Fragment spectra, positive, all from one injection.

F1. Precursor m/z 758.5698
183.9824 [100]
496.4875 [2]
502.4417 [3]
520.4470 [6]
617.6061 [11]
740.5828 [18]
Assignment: Unassigned. Retention time: 35.0 min.

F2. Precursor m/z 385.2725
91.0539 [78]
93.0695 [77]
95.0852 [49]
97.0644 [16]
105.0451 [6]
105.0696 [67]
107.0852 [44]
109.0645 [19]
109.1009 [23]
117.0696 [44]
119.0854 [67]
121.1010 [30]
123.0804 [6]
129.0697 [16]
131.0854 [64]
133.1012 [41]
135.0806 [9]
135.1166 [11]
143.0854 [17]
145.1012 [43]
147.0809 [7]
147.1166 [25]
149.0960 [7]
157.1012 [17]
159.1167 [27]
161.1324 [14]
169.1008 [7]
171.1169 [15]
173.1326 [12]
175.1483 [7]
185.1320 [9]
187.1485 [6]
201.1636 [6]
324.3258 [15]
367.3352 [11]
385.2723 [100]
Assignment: Peaks explained: 119.0854 C9H11+, 105.0696 C8H9+, 93.0695 C7H9+, 91.0539 C7H7+. Ion formula C25H37O3+; adduct and structure open. Retention time: 35.7 min.

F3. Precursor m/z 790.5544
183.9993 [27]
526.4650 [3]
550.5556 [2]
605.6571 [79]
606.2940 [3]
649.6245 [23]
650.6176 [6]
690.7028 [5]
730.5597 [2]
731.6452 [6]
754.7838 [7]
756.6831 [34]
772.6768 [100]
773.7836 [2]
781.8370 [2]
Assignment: Not annotated. Retention time: 37.2 min.

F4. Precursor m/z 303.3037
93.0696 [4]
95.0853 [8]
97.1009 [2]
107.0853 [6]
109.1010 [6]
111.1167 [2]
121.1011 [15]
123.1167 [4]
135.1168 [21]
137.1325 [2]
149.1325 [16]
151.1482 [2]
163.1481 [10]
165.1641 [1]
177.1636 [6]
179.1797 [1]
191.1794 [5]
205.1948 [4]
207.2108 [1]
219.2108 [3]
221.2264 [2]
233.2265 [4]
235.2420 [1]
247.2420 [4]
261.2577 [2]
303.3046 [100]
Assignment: Ion formula C22H39+; adduct and structure open. Retention time: 37.3 min.
Possible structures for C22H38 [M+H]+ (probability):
CCC=CCC=CCC=CCC=CCCCCCCCCC (in silico) (0.11)
not listed (0.89)

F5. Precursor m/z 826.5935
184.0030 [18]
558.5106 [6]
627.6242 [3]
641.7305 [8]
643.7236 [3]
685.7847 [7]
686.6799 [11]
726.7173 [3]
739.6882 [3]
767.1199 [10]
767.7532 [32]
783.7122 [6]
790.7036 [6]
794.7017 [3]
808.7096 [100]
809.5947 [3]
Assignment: No confident match or formula. Retention time: 40.0 min.

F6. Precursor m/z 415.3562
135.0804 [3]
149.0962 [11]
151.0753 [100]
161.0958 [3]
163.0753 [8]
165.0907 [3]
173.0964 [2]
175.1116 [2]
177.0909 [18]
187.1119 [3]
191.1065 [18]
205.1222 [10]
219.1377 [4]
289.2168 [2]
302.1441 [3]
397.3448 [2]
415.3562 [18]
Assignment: Main product ions: 191.1065 C12H15O2+, 151.0753 C9H11O2+. Ion formula C28H47O2+; adduct and structure open. Retention time: 40.1 min.

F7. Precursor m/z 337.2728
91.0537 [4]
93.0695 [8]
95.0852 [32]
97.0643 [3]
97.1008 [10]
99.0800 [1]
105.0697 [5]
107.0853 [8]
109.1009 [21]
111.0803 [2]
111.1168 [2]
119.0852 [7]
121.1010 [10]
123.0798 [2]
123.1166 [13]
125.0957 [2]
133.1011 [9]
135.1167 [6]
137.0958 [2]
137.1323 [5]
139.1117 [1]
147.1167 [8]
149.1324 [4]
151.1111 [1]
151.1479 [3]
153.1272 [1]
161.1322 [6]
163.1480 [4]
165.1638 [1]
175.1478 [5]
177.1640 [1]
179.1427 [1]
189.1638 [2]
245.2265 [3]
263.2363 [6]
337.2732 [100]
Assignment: Assigned ions: 133.1011 C10H13+, 123.1166 C9H15+, 121.1010 C9H13+, 109.1009 C8H13+, 97.1008 C7H13+, 95.0852 C7H11+. Ion formula C21H37O3+; adduct and structure open. Retention time: 41.2 min.

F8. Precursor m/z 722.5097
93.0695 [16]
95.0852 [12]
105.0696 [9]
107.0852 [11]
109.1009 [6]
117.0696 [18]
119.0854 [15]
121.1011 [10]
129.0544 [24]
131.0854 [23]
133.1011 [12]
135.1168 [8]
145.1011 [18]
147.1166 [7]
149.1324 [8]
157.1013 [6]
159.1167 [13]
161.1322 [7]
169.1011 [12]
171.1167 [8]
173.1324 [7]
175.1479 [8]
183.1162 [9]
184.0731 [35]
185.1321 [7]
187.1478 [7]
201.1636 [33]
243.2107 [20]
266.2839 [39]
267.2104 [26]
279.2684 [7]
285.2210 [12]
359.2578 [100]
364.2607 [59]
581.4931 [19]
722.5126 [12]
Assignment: Main product ions: 364.2607 C18H39NO4P+, 359.2578 C23H35O3+, 267.2104 C20H27+, 266.2839 C18H36N+, 201.1636 C15H21+, 184.0731 C5H15NO4P+. Ion formula C41H73NO7P+; adduct and structure open. Retention time: 41.7 min.

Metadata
Organism: Papio anubis
Instrument: LTQ Orbitrap Velos (Thermo Scientific)
Preparation in this study: Lipid extraction from fetal left ventricle tissue; nanoACQUITY UPLC HSS T3 reverse-phase column, positive ESI, LTQ Orbitrap Velos, m/z 200-2000.
Study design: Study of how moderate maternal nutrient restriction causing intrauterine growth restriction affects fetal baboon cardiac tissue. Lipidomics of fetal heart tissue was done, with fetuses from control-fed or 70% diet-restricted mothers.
Sample metadata: material: fetal cardiac tissue
Study: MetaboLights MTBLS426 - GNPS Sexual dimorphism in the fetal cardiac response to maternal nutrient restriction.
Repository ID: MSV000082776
